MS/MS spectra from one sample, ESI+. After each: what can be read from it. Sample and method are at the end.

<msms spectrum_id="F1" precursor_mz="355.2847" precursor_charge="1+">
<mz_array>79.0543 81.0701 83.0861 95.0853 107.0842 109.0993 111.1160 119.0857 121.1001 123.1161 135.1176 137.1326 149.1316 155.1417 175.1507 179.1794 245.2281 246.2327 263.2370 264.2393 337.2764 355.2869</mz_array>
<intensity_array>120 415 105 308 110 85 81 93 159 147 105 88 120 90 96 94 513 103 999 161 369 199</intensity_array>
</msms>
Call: MG 18:2, C21H38O4, [M+H]+ (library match). Retention time: 8.8 min.

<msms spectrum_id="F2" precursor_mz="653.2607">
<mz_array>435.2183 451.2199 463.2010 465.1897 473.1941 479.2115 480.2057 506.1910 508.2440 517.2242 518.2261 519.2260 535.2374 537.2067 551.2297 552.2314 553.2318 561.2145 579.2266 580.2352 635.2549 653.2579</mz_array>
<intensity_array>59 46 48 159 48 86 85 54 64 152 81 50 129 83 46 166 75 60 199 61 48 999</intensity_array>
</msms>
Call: Unassigned. Retention time: 8.8 min.

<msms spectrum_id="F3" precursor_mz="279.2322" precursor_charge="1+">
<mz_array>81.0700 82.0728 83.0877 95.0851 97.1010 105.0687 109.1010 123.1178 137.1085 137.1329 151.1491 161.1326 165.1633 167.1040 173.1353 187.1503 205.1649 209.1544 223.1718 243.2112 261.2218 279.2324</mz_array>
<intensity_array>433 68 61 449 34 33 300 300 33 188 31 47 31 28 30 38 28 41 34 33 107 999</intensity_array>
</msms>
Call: Composition C18H31O2+; not identified further. Class: Fatty Acyls. Retention time: 8.8 min.

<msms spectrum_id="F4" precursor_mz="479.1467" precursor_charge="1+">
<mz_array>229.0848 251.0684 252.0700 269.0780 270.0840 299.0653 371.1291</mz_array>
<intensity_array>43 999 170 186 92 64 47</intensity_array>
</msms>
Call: Composition C28H24NaO6+; not identified further. Retention time: 9.0 min.

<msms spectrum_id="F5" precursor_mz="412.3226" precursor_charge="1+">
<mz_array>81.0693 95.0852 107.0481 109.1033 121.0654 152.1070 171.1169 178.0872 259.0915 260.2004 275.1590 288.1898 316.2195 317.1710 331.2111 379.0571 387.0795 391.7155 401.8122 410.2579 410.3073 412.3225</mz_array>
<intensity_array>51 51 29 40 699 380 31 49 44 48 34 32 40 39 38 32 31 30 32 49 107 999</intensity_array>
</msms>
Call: Fragment formulas: 260.2004 C17H26NO+, 178.0872 C10H12NO2+, 152.1070 C9H14NO+, 121.0654 C8H9O+, 95.0852 C7H11+, 81.0693 C6H9+. Composition C27H42NO2+; not identified further. Retention time: 9.1 min.

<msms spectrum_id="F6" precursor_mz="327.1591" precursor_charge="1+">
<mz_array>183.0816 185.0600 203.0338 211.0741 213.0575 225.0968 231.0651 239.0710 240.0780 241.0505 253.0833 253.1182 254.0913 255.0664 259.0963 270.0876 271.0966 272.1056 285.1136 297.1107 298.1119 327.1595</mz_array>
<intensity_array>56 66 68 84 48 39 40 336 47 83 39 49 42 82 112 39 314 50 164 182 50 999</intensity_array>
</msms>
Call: Fragment formulas: 271.0966 C16H15O4+, 259.0963 C15H15O4+, 239.0710 C15H11O3+. Ion C20H23O4+, likely [M+H]+ of C20H22O4; structure open. Retention time: 9.3 min.
Chance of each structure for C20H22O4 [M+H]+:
  0.29 Dentatin, C=CC(C)(C)c1c2c(c(OC)c3ccc(=O)oc13)C=CC(C)(C)O2
  0.17 C=CC(C)(C)c1c(OC)c2c(c3ccc(=O)oc13)OC(C)(C)C=C2
  0.54 other

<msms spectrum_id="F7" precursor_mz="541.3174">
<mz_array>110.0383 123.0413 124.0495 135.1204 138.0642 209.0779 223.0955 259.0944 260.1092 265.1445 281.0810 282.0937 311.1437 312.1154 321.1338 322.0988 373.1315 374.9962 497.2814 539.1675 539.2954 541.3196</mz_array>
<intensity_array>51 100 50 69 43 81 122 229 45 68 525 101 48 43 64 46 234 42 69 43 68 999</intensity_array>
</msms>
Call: Unknown. Retention time: 9.3 min.

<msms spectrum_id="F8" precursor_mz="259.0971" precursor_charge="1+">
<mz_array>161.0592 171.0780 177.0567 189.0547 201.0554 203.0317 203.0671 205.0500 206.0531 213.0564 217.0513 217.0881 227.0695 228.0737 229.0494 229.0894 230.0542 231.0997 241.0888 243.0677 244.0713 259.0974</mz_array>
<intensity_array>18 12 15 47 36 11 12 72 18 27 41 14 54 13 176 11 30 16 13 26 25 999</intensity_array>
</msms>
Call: Composition C15H15O4+; not identified further. Possibly formed in the source. Retention time: 9.4 min.

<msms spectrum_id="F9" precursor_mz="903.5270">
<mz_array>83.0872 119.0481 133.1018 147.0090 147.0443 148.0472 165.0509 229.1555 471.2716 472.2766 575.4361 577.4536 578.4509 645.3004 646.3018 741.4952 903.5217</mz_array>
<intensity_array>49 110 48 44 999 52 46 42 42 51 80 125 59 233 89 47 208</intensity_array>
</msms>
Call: No confident match or formula. Retention time: 9.6 min.

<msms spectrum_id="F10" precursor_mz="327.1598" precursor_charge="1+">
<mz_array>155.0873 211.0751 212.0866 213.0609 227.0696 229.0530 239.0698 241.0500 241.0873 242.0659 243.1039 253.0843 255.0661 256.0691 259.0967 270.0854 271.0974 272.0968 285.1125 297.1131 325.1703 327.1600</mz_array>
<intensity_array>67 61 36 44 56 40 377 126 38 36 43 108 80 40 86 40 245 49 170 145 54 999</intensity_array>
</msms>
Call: Assigned ions: 285.1125 C17H17O4+, 271.0974 C16H15O4+, 239.0698 C15H11O3+. Ion C20H23O4+, likely [M+H]+ of C20H22O4; structure open. Retention time: 9.8 min.
Chance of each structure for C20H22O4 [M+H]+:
  0.29 Dentatin, C=CC(C)(C)c1c2c(c(OC)c3ccc(=O)oc13)C=CC(C)(C)O2
  0.17 C=CC(C)(C)c1c(OC)c2c(c3ccc(=O)oc13)OC(C)(C)C=C2
  0.54 other

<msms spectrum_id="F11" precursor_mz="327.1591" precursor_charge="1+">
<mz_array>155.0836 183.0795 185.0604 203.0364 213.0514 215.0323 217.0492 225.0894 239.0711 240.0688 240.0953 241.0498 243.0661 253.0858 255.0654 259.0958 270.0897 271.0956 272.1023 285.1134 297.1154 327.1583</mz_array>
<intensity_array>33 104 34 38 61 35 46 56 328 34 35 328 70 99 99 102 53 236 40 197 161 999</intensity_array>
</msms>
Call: Ion C20H23O4+, likely [M+H]+ of C20H22O4; structure open. Retention time: 9.8 min.
Chance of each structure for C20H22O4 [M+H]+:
  0.29 Dentatin, C=CC(C)(C)c1c2c(c(OC)c3ccc(=O)oc13)C=CC(C)(C)O2
  0.17 C=CC(C)(C)c1c(OC)c2c(c3ccc(=O)oc13)OC(C)(C)C=C2
  0.54 other

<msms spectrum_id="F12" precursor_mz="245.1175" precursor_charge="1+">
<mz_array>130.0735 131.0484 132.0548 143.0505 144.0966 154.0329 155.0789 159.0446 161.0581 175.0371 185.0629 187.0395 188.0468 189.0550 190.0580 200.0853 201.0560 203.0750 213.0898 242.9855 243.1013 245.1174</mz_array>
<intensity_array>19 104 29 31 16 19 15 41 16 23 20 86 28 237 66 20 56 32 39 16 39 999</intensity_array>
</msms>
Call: Main product ions: 189.0550 C11H9O3+, 187.0395 C11H7O3+, 131.0484 C9H7O+. Composition C15H17O3+; not identified further. Retention time: 9.9 min.
Chance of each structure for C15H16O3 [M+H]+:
  0.26 Osthole, COc1ccc2ccc(=O)oc2c1CC=C(C)C
  0.06 Terrecoumarin C, CC(C)=CCc1c(O)ccc2c(=O)oc(C)cc12
  0.06 7-methoxy-8-(3-methylbut-3-enyl)chromen-2-one, C=C(C)CCc1c(OC)ccc2ccc(=O)oc12
  0.62 other

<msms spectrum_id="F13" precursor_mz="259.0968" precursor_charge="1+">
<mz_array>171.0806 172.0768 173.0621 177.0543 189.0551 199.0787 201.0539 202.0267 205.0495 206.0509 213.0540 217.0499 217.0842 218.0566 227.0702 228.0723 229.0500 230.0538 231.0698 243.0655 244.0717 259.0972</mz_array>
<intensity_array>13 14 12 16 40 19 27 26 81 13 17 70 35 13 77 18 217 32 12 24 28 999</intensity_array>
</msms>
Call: Main product ions: 229.0500 C13H9O4+, 227.0702 C14H11O3+, 205.0495 C11H9O4+. Ion C15H15O4+, likely [M+H]+ of C15H14O4; structure open. Class: Coumarins and derivatives. Retention time: 10.0 min.
Chance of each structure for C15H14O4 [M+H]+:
  0.24 Xanthoxyletin, COc1c2c(cc3oc(=O)ccc13)OC(C)(C)C=C2
  0.07 5-Methoxyseselin, COc1cc2c(c3oc(=O)ccc13)C=CC(C)(C)O2
  0.69 other

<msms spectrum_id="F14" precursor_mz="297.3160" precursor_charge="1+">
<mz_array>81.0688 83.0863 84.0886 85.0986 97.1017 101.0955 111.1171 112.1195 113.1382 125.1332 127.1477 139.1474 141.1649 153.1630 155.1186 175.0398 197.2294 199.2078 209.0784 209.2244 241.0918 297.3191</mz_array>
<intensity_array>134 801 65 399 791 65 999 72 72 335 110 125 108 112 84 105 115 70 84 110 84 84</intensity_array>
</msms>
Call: Fragments: 111.1171 C8H15+, 83.0863 C6H11+. Composition C20H41O+; not identified further. Retention time: 10.0 min.

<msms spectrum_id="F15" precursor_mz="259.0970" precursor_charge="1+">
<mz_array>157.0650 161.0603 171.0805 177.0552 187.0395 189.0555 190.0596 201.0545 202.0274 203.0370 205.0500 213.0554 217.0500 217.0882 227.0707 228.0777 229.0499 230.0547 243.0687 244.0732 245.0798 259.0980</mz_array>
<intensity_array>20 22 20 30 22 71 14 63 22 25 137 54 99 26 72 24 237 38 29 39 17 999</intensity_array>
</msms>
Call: Peaks explained: 229.0499 C13H9O4+, 217.0500 C12H9O4+, 205.0500 C11H9O4+. Ion C15H15O4+, likely [M+H]+ of C15H14O4; structure open. Retention time: 10.0 min.
Chance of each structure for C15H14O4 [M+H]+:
  0.24 Xanthoxyletin, COc1c2c(cc3oc(=O)ccc13)OC(C)(C)C=C2
  0.07 5-Methoxyseselin, COc1cc2c(c3oc(=O)ccc13)C=CC(C)(C)O2
  0.69 other

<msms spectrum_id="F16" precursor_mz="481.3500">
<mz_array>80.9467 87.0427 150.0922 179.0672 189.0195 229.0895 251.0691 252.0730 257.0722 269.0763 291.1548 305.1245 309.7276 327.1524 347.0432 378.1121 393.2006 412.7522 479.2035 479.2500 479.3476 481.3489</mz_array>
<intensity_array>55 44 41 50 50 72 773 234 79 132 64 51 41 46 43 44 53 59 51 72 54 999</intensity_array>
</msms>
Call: No confident match or formula. Retention time: 10.2 min.

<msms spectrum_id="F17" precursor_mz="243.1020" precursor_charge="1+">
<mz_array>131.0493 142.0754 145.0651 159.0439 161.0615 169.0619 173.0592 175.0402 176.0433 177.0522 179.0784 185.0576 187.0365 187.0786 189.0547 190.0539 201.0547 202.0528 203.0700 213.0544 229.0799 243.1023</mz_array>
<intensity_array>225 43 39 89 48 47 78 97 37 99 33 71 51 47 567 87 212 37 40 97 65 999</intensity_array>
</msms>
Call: Assigned ions: 189.0547 C11H9O3+, 131.0493 C9H7O+. Composition C15H15O3+; not identified further. Class: Coumarins and derivatives. Retention time: 10.4 min.

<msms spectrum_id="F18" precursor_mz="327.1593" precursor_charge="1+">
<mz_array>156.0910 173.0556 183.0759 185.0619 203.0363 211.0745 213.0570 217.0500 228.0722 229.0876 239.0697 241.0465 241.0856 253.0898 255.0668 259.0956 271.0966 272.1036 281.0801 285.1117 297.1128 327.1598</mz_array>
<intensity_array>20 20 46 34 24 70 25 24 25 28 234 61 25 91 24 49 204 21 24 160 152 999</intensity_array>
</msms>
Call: Fragment formulas: 297.1128 C18H17O4+, 285.1117 C17H17O4+, 271.0966 C16H15O4+, 259.0956 C15H15O4+, 239.0697 C15H11O3+, 211.0745 C14H11O2+. Ion C20H23O4+, likely [M+H]+ of C20H22O4; structure open. Retention time: 10.4 min.
Chance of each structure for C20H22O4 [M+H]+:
  0.29 Dentatin, C=CC(C)(C)c1c2c(c(OC)c3ccc(=O)oc13)C=CC(C)(C)O2
  0.17 C=CC(C)(C)c1c(OC)c2c(c3ccc(=O)oc13)OC(C)(C)C=C2
  0.54 other

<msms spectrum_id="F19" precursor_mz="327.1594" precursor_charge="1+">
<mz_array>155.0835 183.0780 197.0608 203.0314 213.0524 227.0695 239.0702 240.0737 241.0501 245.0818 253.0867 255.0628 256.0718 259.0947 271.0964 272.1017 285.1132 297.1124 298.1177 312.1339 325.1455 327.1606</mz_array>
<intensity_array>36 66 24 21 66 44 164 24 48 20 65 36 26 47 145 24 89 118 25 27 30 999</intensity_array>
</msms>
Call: Peaks explained: 297.1124 C18H17O4+, 271.0964 C16H15O4+, 253.0867 C16H13O3+, 239.0702 C15H11O3+. Ion C20H23O4+, likely [M+H]+ of C20H22O4; structure open. Retention time: 10.4 min.
Chance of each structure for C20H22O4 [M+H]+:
  0.29 Dentatin, C=CC(C)(C)c1c2c(c(OC)c3ccc(=O)oc13)C=CC(C)(C)O2
  0.17 C=CC(C)(C)c1c(OC)c2c(c3ccc(=O)oc13)OC(C)(C)C=C2
  0.54 other

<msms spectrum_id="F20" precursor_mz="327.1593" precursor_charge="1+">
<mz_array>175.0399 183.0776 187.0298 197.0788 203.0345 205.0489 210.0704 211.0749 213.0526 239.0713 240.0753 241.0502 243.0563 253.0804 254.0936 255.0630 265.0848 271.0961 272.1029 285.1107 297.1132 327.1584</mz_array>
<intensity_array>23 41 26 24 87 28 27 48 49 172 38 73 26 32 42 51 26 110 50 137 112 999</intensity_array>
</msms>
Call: Main product ions: 297.1132 C18H17O4+, 239.0713 C15H11O3+. Ion C20H23O4+, likely [M+H]+ of C20H22O4; structure open. Retention time: 10.4 min.
Chance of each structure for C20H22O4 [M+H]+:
  0.29 Dentatin, C=CC(C)(C)c1c2c(c(OC)c3ccc(=O)oc13)C=CC(C)(C)O2
  0.17 C=CC(C)(C)c1c(OC)c2c(c3ccc(=O)oc13)OC(C)(C)C=C2
  0.54 other

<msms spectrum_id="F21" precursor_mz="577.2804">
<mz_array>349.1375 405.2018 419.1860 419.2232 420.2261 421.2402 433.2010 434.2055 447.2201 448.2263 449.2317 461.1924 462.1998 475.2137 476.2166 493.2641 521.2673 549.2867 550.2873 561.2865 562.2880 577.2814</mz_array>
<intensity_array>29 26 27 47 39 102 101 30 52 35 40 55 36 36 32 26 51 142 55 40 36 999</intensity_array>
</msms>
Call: Unknown. Retention time: 10.7 min.

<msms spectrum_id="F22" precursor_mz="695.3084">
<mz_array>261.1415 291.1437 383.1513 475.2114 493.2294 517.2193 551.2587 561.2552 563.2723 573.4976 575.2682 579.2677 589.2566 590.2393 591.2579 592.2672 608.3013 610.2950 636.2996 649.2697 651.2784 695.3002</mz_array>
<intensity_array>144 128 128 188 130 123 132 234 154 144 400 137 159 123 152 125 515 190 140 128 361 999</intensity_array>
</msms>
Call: No annotation. Retention time: 10.7 min.

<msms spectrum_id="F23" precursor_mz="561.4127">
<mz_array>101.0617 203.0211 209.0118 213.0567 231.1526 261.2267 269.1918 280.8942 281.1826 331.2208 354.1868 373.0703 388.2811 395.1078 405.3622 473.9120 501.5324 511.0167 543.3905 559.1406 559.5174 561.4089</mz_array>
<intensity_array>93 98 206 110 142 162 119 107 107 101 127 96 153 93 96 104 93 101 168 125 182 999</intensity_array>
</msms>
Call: No confident match or formula. Retention time: 10.9 min.

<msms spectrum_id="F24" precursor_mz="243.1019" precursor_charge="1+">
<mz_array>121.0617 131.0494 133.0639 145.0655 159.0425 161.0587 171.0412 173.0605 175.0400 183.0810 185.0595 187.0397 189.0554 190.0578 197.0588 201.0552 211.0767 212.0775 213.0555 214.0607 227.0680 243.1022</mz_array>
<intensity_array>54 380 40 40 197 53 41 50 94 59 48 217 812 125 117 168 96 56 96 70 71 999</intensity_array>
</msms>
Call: Main product ions: 201.0552 C12H9O3+, 189.0554 C11H9O3+, 187.0397 C11H7O3+, 131.0494 C9H7O+. Composition C15H15O3+; not identified further. Retention time: 10.9 min.

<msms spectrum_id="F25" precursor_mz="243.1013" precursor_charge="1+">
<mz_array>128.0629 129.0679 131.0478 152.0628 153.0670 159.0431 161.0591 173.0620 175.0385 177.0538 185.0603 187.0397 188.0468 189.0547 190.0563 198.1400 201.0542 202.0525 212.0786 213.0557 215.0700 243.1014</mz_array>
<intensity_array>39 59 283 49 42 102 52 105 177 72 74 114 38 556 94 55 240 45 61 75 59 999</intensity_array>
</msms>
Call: Assigned ions: 201.0542 C12H9O3+, 189.0547 C11H9O3+, 187.0397 C11H7O3+, 175.0385 C10H7O3+. Composition C15H15O3+; not identified further. Retention time: 10.9 min.

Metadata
Sample origin: Citrus sinensis
Mass spectrometer: maXis 4G
Study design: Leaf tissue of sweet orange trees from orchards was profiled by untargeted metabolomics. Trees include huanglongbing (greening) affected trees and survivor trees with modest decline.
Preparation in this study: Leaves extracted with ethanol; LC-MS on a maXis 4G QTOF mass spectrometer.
Method: maXis 4G LC-MS
Extract: ethanol
Material: leaf
Study: UCR citrus survivor study orchard samples 2018
Tags: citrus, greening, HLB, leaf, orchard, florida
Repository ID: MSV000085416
